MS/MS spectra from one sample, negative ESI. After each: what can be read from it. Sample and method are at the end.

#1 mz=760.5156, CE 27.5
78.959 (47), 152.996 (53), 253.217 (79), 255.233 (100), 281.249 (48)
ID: Likely formula C40H76NO10P ([M-H]-, ion C40H75NO10P-). Class: Glycerophospholipids. (p = 0.96).
Peaks: 78.959: O3P-; 152.996: C3H6O5P-; 253.217: C16H29O2-; 255.233: C16H31O2-; 281.249: C18H33O2-

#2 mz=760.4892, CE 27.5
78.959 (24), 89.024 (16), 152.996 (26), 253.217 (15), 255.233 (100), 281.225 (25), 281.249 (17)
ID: Unassigned.

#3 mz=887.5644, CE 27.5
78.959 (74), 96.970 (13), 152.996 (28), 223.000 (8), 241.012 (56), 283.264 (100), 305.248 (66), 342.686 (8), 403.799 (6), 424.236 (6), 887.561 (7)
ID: [M-H]- of PI 18:0_20:3, C47H85O13P (rule-based lipid annotation).
Peaks: 78.959: O3P-; 96.970: H2O4P-; 152.996: C3H6O5P-; 223.000: C6H8O7P-; 241.012: C6H10O8P-; 283.264: C18H35O2-; 305.248: C20H33O2-; 887.561: C47H84O13P- (precursor)

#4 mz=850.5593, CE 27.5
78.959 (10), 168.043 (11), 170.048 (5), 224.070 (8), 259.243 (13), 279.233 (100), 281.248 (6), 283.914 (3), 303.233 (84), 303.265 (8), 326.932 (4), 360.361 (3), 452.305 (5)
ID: Likely formula C46H80NO8P ([M+HCOO]-, ion C47H81NO10P-). Class: Glycerophospholipids. (p = 0.94).
Peaks: 78.959: O3P-; 168.043: C4H11NO4P-; 224.070: C7H15NO5P-; 259.243: C19H31-; 279.233: C18H31O2-; 281.248: C18H33O2-; 303.233: C20H31O2-

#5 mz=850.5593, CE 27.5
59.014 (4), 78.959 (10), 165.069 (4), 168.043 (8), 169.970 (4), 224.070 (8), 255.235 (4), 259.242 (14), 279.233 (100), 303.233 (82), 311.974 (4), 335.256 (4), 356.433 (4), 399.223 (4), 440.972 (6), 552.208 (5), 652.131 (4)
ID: Likely formula C46H80NO8P ([M+HCOO]-, ion C47H81NO10P-). Class: Glycerophospholipids. (p = 0.93).
Peaks: 78.959: O3P-; 168.043: C4H11NO4P-; 224.070: C7H15NO5P-; 259.242: C19H31-; 279.233: C18H31O2-; 303.233: C20H31O2-

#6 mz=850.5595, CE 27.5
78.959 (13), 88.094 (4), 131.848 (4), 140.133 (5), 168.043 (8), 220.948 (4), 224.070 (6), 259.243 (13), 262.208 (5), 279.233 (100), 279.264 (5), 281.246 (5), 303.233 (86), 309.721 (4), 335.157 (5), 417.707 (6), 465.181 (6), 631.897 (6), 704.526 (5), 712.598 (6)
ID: Likely formula C46H80NO8P ([M+HCOO]-, ion C47H81NO10P-). Class: Glycerophospholipids. (p = 0.92).
Peaks: 78.959: O3P-; 168.043: C4H11NO4P-; 224.070: C7H15NO5P-; 259.243: C19H31-; 279.233: C18H31O2-; 303.233: C20H31O2-; 704.526: C45H70NO5-

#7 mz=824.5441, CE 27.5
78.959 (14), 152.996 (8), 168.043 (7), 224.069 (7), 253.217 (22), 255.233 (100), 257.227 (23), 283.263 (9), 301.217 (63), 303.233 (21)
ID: Lipid PC 36:5 (C44H78NO8P, [M+HCOO]-); chains and positions are not fixed. (p = 0.95).
Peaks: 78.959: O3P-; 152.996: C3H6O5P-; 168.043: C4H11NO4P-; 224.069: C7H15NO5P-; 253.217: C16H29O2-; 255.233: C16H31O2-; 257.227: C19H29-; 283.263: C18H35O2-; 301.217: C20H29O2-; 303.233: C20H31O2-

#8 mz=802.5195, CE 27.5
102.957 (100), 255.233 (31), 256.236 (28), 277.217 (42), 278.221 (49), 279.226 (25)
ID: No annotation.

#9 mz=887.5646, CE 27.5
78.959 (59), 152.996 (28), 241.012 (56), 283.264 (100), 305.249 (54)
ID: Head-group and chain ions give phosphatidylinositol: PI 18:0_20:3, C47H85O13P, [M-H]-. Chain lengths come from the fragments; sn-positions and double-bond positions are open.
Peaks: 78.959: O3P-; 152.996: C3H6O5P-; 241.012: C6H10O8P-; 283.264: C18H35O2-; 305.249: C20H33O2-

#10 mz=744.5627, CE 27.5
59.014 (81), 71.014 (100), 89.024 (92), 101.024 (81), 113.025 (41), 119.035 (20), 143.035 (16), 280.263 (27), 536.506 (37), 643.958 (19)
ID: The ion is C41H78NO10-. (p = 0.99).
Peaks: 59.014: C2H3O2-; 71.014: C3H3O2-; 89.024: C3H5O3-; 101.024: C4H5O3-; 113.025: C5H5O3-; 119.035: C4H7O4-; 143.035: C6H7O4-; 536.506: C34H66NO3-

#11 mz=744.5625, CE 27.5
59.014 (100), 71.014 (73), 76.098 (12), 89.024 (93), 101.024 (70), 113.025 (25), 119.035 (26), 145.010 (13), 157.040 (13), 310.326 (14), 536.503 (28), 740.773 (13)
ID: The ion is C41H78NO10-. (p = 0.99).
Peaks: 59.014: C2H3O2-; 71.014: C3H3O2-; 89.024: C3H5O3-; 101.024: C4H5O3-; 113.025: C5H5O3-; 119.035: C4H7O4-; 536.503: C34H66NO3-

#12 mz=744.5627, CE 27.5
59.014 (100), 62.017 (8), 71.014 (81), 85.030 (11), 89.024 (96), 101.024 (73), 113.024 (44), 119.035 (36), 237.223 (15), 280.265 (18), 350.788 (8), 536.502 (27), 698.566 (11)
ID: The ion is C41H78NO10-. (p = 0.99).
Peaks: 59.014: C2H3O2-; 71.014: C3H3O2-; 85.030: C4H5O2-; 89.024: C3H5O3-; 101.024: C4H5O3-; 113.024: C5H5O3-; 119.035: C4H7O4-; 237.223: C16H29O-; 280.265: C18H34NO-

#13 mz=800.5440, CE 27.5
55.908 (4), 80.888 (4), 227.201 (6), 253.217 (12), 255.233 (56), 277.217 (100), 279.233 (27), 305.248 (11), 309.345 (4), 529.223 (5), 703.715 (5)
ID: Likely formula C42H78NO8P ([M+HCOO]-, ion C43H79NO10P-). Class: Glycerophospholipids. (p = 0.96).
Peaks: 227.201: C14H27O2-; 253.217: C16H29O2-; 255.233: C16H31O2-; 277.217: C18H29O2-; 279.233: C18H31O2-; 305.248: C20H33O2-

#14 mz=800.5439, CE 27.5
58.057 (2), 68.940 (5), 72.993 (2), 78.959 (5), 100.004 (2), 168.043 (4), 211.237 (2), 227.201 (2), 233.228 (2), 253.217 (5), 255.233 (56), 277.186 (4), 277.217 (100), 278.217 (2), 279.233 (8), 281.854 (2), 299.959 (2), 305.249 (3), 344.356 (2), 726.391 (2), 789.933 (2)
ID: Likely formula C42H78NO8P ([M+HCOO]-, ion C43H79NO10P-). (p = 0.95).
Peaks: 78.959: O3P-; 253.217: C16H29O2-; 255.233: C16H31O2-; 277.217: C18H29O2-; 279.233: C18H31O2-

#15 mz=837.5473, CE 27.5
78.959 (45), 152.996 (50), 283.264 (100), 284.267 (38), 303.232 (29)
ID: No annotation.

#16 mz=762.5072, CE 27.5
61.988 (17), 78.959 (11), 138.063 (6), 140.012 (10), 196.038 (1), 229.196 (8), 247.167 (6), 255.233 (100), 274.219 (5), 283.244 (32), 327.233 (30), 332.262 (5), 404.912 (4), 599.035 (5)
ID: Level 3: PE 16:0_22:6 | C43H74NO8P | [M-H]-.
Peaks: 78.959: O3P-; 140.012: C2H7NO4P-; 229.196: C17H25-; 255.233: C16H31O2-; 283.244: C21H31-; 327.233: C22H31O2-

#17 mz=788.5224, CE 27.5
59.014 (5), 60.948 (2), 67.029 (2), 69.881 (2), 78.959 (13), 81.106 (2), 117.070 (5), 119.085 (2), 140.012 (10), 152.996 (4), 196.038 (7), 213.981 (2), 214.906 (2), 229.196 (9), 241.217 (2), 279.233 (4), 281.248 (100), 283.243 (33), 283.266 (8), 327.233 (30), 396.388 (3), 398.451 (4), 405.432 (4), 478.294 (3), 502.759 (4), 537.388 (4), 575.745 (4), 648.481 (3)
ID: Lipid: PE 18:1_22:6 (C45H76NO8P, [M-H]-).
Peaks: 59.014: C2H3O2-; 78.959: O3P-; 117.070: C9H9-; 140.012: C2H7NO4P-; 152.996: C3H6O5P-; 196.038: C5H11NO5P-; 229.196: C17H25-; 279.233: C18H31O2-; 281.248: C18H33O2-; 283.243: C21H31-; 327.233: C22H31O2-

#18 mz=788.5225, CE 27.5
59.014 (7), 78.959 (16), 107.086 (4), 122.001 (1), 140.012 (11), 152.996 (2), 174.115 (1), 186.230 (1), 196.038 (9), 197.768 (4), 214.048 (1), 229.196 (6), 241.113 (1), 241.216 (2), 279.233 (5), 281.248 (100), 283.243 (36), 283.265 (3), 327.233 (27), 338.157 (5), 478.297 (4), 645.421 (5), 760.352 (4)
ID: Head-group and chain ions give phosphatidylethanolamine: PE 18:1_22:6, C45H76NO8P, [M-H]-. Chain lengths come from the fragments; sn-positions and double-bond positions are open.
Peaks: 59.014: C2H3O2-; 78.959: O3P-; 107.086: C8H11-; 140.012: C2H7NO4P-; 196.038: C5H11NO5P-; 229.196: C17H25-; 279.233: C18H31O2-; 281.248: C18H33O2-; 283.243: C21H31-; 327.233: C22H31O2-

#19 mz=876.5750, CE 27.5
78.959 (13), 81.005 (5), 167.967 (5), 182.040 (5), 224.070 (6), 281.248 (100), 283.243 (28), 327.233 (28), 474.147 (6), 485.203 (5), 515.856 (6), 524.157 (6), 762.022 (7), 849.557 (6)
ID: Likely formula C48H82NO8P ([M+HCOO]-, ion C49H83NO10P-). Class: Glycerophospholipids. (p = 0.92).
Peaks: 78.959: O3P-; 224.070: C7H15NO5P-; 281.248: C18H33O2-; 283.243: C21H31-; 327.233: C22H31O2-

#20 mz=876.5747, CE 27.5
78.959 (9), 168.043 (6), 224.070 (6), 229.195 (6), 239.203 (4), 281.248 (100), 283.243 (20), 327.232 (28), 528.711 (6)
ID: Likely formula C48H82NO8P ([M+HCOO]-, ion C49H83NO10P-). Class: Glycerophospholipids. (p = 0.94).
Peaks: 78.959: O3P-; 168.043: C4H11NO4P-; 224.070: C7H15NO5P-; 229.195: C17H25-; 281.248: C18H33O2-; 283.243: C21H31-; 327.232: C22H31O2-

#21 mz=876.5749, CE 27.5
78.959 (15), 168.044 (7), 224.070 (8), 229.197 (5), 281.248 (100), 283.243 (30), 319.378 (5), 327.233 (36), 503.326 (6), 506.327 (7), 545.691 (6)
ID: Likely formula C48H82NO8P ([M+HCOO]-, ion C49H83NO10P-). Class: Glycerophospholipids. (p = 0.94).
Peaks: 78.959: O3P-; 224.070: C7H15NO5P-; 229.197: C17H25-; 281.248: C18H33O2-; 283.243: C21H31-; 327.233: C22H31O2-; 506.327: C32H44NO4-

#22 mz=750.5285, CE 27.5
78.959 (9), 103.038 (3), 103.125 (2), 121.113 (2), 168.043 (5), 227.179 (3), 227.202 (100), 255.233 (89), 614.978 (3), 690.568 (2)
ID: The ion is C39H77NO10P-. Class: Glycerophospholipids. (p = 0.99).
Peaks: 78.959: O3P-; 168.043: C4H11NO4P-; 227.202: C14H27O2-; 255.233: C16H31O2-
